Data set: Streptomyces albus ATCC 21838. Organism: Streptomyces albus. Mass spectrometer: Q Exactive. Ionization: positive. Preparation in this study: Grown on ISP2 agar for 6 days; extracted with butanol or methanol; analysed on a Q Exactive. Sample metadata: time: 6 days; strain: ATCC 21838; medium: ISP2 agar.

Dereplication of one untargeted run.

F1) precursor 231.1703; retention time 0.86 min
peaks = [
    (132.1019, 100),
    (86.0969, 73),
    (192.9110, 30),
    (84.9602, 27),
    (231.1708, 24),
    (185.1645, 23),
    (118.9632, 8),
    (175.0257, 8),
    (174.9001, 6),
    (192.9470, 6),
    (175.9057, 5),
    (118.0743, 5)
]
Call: Likely formula C11H22N2O3 ([M+H]+, ion C11H23N2O3+). Likely class: Carboxylic acids and derivatives.
Peaks:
86.0969 C5H12N+
132.1019 C6H14NO2+
185.1645 C10H21N2O+
231.1708 C11H23N2O3+ precursor
Structure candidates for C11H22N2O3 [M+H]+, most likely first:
Valylleucine, CC(C)CC(NC(=O)C(N)C(C)C)C(=O)O 0.06
ValylIsoleucine, CCC(C)C(NC(=O)C(N)C(C)C)C(=O)O 0.06
not listed 0.88

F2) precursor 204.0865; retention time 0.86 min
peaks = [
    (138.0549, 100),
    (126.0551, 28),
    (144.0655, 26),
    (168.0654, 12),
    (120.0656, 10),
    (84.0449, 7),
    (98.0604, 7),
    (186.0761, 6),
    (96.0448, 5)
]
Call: Level 2: N-acetylglucosamine | C8H15NO6 | [M+H-H2O]+ | CC(=O)NC1C(O)OC(CO)C(O)C1O Alternative with the same formula: N-Acetyl-D-Mannosamine (CC(O)=NC(C=O)C(O)C(O)C(O)CO).
Peaks:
84.0449 C4H6NO+
96.0448 C5H6NO+
98.0604 C5H8NO+
126.0551 C6H8NO2+
138.0549 C7H8NO2+
144.0655 C6H10NO3+
168.0654 C8H10NO3+
186.0761 C8H12NO4+

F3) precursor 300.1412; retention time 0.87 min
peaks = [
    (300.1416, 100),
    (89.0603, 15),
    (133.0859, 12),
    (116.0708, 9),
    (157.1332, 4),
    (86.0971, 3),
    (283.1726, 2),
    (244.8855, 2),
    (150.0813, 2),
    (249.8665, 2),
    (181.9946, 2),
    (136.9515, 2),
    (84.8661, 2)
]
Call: Likely formula C12H23NO6 ([M+Na]+, ion C12H23NNaO6+). Likely class: Organooxygen compounds. Another ion of the same compound would help confirm this.
Peaks:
86.0971 C5H12N+
89.0603 C4H9O2+
116.0708 C5H10NO2+
133.0859 C6H13O3+
300.1416 C12H23NNaO6+ precursor

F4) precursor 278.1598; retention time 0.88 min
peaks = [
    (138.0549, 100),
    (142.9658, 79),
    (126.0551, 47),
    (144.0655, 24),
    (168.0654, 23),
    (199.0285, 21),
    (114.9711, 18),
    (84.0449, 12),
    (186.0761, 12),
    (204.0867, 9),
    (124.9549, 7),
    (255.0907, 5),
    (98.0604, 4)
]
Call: Likely formula C12H23NO6 ([M+H]+, ion C12H24NO6+). Likely class: Organooxygen compounds.
Peaks:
84.0449 C4H6NO+
98.0604 C5H8NO+
126.0551 C6H8NO2+
138.0549 C7H8NO2+
144.0655 C6H10NO3+
204.0867 C8H14NO5+
Structure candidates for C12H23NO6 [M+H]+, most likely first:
CCCCOC1OC(CO)C(O)C(O)C1NC(C)=O 0.07
CCC(C)OC1OC(CO)C(O)C(O)C1NC(C)=O 0.06
not listed 0.87

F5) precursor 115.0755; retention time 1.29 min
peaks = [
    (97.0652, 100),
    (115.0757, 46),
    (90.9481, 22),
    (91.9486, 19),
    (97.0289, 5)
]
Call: Likely formula C6H10O2 ([M+H]+, ion C6H11O2+).
Peaks:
97.0652 C6H9O+
115.0757 C6H11O2+ precursor
Structure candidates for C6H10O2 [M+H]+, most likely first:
2-Hexenoic acid, CCCC=CC(=O)O 0.13
Hexane-2,5-dione, CC(=O)CCC(C)=O 0.07
4-Methyl-2-pentenoic acid, CC(C)C=CC(=O)O 0.04
5-Hexanolide, CC1CCCC(=O)O1 0.04
Cyclopentanecarboxylic acid, O=C(O)C1CCCC1 0.03
not listed 0.69

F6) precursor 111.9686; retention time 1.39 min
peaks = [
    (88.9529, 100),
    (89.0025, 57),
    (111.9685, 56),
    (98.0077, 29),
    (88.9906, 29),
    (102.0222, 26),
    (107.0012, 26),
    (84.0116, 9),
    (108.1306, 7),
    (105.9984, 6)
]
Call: Not annotated.

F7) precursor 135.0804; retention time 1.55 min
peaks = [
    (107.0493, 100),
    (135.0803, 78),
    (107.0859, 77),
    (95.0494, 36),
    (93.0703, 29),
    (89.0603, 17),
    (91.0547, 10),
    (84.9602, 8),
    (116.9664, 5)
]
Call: The ion is C9H11O+. Likely class: Phenol ethers.
Peaks:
91.0547 C7H7+
93.0703 C7H9+
95.0494 C6H7O+
107.0493 C7H7O+
107.0859 C8H11+
135.0803 C9H11O+ precursor

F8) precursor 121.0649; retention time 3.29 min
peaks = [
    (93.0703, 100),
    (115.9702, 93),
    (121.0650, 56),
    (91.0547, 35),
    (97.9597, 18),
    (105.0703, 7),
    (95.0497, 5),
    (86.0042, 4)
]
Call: The ion is C8H9O+.
Peaks:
91.0547 C7H7+
93.0703 C7H9+
95.0497 C6H7O+
121.0650 C8H9O+ precursor

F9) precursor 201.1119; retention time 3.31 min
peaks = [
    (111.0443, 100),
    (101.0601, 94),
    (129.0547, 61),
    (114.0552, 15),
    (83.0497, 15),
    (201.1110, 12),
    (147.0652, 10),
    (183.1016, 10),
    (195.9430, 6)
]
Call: The ion is C10H17O4+.
Peaks:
83.0497 C5H7O+
101.0601 C5H9O2+
111.0443 C6H7O2+
129.0547 C6H9O3+
147.0652 C6H11O4+
183.1016 C10H15O3+
201.1110 C10H17O4+ precursor

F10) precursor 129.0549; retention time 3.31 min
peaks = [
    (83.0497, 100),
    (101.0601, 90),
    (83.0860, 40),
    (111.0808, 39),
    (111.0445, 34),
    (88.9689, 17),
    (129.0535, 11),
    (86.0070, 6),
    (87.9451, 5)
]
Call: The ion is C6H9O3+. Possibly formed in the source.
Peaks:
83.0497 C5H7O+
101.0601 C5H9O2+
111.0445 C6H7O2+
129.0535 C6H9O3+ precursor

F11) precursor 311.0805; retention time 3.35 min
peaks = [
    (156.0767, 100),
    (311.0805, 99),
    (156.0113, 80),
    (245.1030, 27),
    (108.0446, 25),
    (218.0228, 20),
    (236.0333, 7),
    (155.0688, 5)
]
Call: Putatively Sulfadimethoxine (C12H14N4O4S, [M+H]+): COc1cc(NS(=O)(=O)c2ccc(N)cc2)nc(OC)n1. Class: Benzenoids / Benzene and substituted derivatives.
Peaks:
108.0446 C6H6NO+
156.0113 C6H6NO2S+ (*S(=O)(=O)c1ccc(N)cc1)
156.0767 C6H10N3O2+ (*Nc1cc(OC)nc(OC)n1)
218.0228 C6H8N3O4S+ (*S(=O)(=O)Nc1cc(OC)nc(OC)n1)
245.1030 C12H13N4O2+
311.0805 C12H15N4O4S+ precursor

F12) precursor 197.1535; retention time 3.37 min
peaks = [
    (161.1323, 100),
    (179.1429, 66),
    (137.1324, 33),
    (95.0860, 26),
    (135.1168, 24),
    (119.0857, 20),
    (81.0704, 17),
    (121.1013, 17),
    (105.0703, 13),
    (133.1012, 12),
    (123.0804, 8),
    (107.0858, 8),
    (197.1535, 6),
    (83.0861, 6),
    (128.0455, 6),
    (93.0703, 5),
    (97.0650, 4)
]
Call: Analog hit: 10-Hydroxydecanoic acid | O=C(O)CCCCCCCCCO | [M+H-H2O]+ | delta +26.0157 | +C2H2. Ion formula C12H21O2+. Most simply C2H2 more (two carbons and a double bond), position undetermined. The formula is firmer than the structure.
Peaks:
81.0704 C6H9+
83.0861 C6H11+
93.0703 C7H9+
95.0860 C7H11+
97.0650 C6H9O+
105.0703 C8H9+
107.0858 C8H11+
119.0857 C9H11+
121.1013 C9H13+
123.0804 C8H11O+
133.1012 C10H13+
135.1168 C10H15+
137.1324 C10H17+
161.1323 C12H17+
179.1429 C12H19O+
197.1535 C12H21O2+ precursor

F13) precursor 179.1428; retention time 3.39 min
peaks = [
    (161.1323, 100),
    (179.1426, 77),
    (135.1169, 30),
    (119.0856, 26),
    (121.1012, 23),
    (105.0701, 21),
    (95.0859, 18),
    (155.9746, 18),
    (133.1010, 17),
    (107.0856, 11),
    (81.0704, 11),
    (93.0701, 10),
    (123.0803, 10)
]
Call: The ion is C12H19O+.
Peaks:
81.0704 C6H9+
93.0701 C7H9+
95.0859 C7H11+
105.0701 C8H9+
107.0856 C8H11+
119.0856 C9H11+
121.1012 C9H13+
123.0803 C8H11O+
133.1010 C10H13+
135.1169 C10H15+
161.1323 C12H17+
179.1426 C12H19O+ precursor

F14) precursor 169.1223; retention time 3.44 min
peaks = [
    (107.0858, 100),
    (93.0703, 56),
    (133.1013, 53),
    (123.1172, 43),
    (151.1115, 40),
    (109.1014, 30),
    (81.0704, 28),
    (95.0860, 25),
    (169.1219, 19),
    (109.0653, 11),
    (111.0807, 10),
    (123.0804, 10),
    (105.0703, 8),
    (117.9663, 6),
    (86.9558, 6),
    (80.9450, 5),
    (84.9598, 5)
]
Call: Likely formula C10H16O2 ([M+H]+, ion C10H17O2+).
Peaks:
81.0704 C6H9+
93.0703 C7H9+
95.0860 C7H11+
105.0703 C8H9+
107.0858 C8H11+
109.0653 C7H9O+
109.1014 C8H13+
111.0807 C7H11O+
123.0804 C8H11O+
123.1172 C9H15+
133.1013 C10H13+
151.1115 C10H15O+
169.1219 C10H17O2+ precursor

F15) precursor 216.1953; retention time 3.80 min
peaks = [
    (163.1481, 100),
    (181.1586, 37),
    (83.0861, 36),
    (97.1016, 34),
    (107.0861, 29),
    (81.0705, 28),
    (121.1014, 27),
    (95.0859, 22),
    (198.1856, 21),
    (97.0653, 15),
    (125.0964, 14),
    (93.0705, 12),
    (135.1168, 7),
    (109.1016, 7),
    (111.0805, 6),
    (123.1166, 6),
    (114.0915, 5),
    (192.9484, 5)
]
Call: The ion is C12H26NO2+.
Peaks:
81.0705 C6H9+
83.0861 C6H11+
93.0705 C7H9+
95.0859 C7H11+
97.0653 C6H9O+
97.1016 C7H13+
107.0861 C8H11+
109.1016 C8H13+
111.0805 C7H11O+
114.0915 C6H12NO+
121.1014 C9H13+
123.1166 C9H15+
135.1168 C10H15+
163.1481 C12H19+
181.1586 C12H21O+
198.1856 C12H24NO+

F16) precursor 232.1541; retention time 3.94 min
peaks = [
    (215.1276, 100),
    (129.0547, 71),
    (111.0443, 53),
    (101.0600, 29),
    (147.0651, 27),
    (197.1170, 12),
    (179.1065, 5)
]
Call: The ion is C11H22NO4+.
Peaks:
101.0600 C5H9O2+
111.0443 C6H7O2+
129.0547 C6H9O3+
147.0651 C6H11O4+
179.1065 C11H15O2+
197.1170 C11H17O3+
215.1276 C11H19O4+

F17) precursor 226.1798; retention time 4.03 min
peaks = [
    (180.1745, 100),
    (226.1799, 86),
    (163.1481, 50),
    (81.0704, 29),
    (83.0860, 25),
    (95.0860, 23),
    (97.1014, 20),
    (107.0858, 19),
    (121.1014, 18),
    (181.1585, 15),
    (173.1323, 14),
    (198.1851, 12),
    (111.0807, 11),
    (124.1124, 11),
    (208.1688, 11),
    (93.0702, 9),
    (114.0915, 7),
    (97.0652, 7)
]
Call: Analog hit: Brassylic acid | O=C(O)CCCCCCCCCCCC(=O)O | [M+H-H2O]+ | delta -0.9840 | +HN -O. Ion formula C13H24NO2+. Treat the relationship as a lead only.
Peaks:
81.0704 C6H9+
83.0860 C6H11+
93.0702 C7H9+
95.0860 C7H11+
97.0652 C6H9O+
97.1014 C7H13+
107.0858 C8H11+
111.0807 C7H11O+
114.0915 C6H12NO+
121.1014 C9H13+
124.1124 C8H14N+
163.1481 C12H19+
173.1323 C13H17+
180.1745 C12H22N+
181.1585 C12H21O+
226.1799 C13H24NO2+ precursor

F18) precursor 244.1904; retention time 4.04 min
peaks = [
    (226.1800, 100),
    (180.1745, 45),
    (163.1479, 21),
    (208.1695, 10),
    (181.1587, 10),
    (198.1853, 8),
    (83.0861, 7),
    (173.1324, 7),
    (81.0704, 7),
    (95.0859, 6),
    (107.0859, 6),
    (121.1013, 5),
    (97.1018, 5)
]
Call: Likely formula C13H25NO3 ([M+H]+, ion C13H26NO3+).
Peaks:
81.0704 C6H9+
83.0861 C6H11+
95.0859 C7H11+
97.1018 C7H13+
107.0859 C8H11+
121.1013 C9H13+
163.1479 C12H19+
173.1324 C13H17+
180.1745 C12H22N+
181.1587 C12H21O+
198.1853 C12H24NO+
208.1695 C13H22NO+
226.1800 C13H24NO2+
Structure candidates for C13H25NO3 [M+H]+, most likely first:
13-amino-13-oxotridecanoic acid, NC(=O)CCCCCCCCCCCC(=O)O (in silico) 0.21
not listed 0.79

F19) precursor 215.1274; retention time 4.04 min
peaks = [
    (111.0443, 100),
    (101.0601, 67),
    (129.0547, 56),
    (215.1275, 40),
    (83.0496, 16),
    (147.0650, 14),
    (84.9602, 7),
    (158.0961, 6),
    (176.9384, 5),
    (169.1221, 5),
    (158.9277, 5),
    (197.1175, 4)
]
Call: The ion is C11H19O4+.
Peaks:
83.0496 C5H7O+
101.0601 C5H9O2+
111.0443 C6H7O2+
129.0547 C6H9O3+
147.0650 C6H11O4+
169.1221 C10H17O2+
197.1175 C11H17O3+
215.1275 C11H19O4+ precursor

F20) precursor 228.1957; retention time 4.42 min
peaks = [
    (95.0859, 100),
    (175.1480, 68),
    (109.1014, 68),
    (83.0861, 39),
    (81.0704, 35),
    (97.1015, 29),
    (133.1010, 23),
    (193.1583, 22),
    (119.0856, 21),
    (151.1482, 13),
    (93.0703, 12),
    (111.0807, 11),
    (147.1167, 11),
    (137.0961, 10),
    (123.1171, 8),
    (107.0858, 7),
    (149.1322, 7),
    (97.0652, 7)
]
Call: The ion is C13H26NO2+. Likely class: Fatty Acyls.
Peaks:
81.0704 C6H9+
83.0861 C6H11+
93.0703 C7H9+
95.0859 C7H11+
97.0652 C6H9O+
97.1015 C7H13+
107.0858 C8H11+
109.1014 C8H13+
111.0807 C7H11O+
119.0856 C9H11+
123.1171 C9H15+
133.1010 C10H13+
147.1167 C11H15+
149.1322 C11H17+
151.1482 C11H19+
175.1480 C13H19+
193.1583 C13H21O+

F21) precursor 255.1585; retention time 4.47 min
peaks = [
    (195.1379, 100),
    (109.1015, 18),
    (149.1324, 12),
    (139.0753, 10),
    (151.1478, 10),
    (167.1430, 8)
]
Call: Likely formula C14H22O4 ([M+H]+, ion C14H23O4+).
Peaks:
109.1015 C8H13+
139.0753 C8H11O2+
149.1324 C11H17+
151.1478 C11H19+
167.1430 C11H19O+
195.1379 C12H19O2+

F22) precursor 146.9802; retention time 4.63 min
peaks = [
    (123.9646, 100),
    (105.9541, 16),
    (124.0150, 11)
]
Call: No confident match or formula.

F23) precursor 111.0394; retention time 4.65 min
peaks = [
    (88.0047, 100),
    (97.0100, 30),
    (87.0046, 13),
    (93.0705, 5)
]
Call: Not annotated.

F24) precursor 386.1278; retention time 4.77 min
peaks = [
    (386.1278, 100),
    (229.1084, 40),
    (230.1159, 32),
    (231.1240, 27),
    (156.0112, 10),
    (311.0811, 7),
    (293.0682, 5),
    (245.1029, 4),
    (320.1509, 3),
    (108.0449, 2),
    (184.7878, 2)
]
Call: Likely formula C18H19N5O3S ([M+H]+, ion C18H20N5O3S+). Likely class: Benzene and substituted derivatives.
Peaks:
108.0449 C6H6NO+
156.0112 C6H6NO2S+
229.1084 C12H13N4O+
230.1159 C12H14N4O+•
231.1240 C12H15N4O+
245.1029 C12H13N4O2+
293.0682 C15H9N4O3+
320.1509 C18H18N5O+
386.1278 C18H20N5O3S+ precursor
Structure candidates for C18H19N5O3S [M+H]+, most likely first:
Nc1ccc(S(=O)(=O)Nc2nc3ccccc3nc2N2CCOCC2)cc1 0.11
not listed 0.89

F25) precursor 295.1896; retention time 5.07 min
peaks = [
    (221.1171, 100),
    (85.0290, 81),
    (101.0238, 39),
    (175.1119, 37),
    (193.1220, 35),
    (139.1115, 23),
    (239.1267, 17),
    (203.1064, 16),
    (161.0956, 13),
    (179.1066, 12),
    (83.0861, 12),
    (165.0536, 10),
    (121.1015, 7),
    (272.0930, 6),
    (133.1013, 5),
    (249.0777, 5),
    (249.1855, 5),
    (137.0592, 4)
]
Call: Likely formula C17H26O4 ([M+H]+, ion C17H27O4+).
Peaks:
83.0861 C6H11+
85.0290 C4H5O2+
101.0238 C4H5O3+
121.1015 C9H13+
133.1013 C10H13+
137.0592 C8H9O2+
139.1115 C9H15O+
161.0956 C11H13O+
175.1119 C12H15O+
179.1066 C11H15O2+
193.1220 C12H17O2+
221.1171 C13H17O3+
249.1855 C16H25O2+

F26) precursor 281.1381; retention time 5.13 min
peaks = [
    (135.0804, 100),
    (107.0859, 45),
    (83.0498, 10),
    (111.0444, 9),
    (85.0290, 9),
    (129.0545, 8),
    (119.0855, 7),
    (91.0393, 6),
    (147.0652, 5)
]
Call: The ion is C15H21O5+.
Peaks:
83.0498 C5H7O+
85.0290 C4H5O2+
91.0393 C3H7O3+
107.0859 C8H11+
111.0444 C6H7O2+
119.0855 C9H11+
129.0545 C6H9O3+
135.0804 C9H11O+
147.0652 C6H11O4+
Structure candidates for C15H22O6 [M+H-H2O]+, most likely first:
Cc1ccc(C2OC(CO)C(O)C(C(O)CO)O2)cc1C 0.09
Cc1ccc(C2OCC(O)C(C(O)C(O)CO)O2)c(C)c1 0.05
not listed 0.86

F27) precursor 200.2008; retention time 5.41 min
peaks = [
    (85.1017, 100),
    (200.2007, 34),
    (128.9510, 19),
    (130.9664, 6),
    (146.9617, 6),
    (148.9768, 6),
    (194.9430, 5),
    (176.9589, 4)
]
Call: The ion is C12H26NO+.
Peaks:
85.1017 C6H13+
200.2007 C12H26NO+ precursor

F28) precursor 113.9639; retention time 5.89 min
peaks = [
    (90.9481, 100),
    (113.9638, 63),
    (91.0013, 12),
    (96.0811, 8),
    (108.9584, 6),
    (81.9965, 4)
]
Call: Unknown.

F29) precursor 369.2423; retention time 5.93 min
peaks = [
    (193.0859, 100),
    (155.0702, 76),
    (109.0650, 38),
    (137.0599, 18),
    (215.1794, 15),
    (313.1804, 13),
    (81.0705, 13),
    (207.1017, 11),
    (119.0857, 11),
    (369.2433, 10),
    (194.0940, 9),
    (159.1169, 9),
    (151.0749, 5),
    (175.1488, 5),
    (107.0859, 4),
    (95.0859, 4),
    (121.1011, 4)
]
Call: The ion is C24H33O3+.
Peaks:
81.0705 C6H9+
95.0859 C7H11+
107.0859 C8H11+
109.0650 C7H9O+
119.0857 C9H11+
121.1011 C9H13+
137.0599 C8H9O2+
151.0749 C9H11O2+
155.0702 C8H11O3+
159.1169 C12H15+
175.1488 C13H19+
193.0859 C11H13O3+
207.1017 C12H15O3+
215.1794 C16H23+
313.1804 C20H25O3+
369.2433 C24H33O3+ precursor
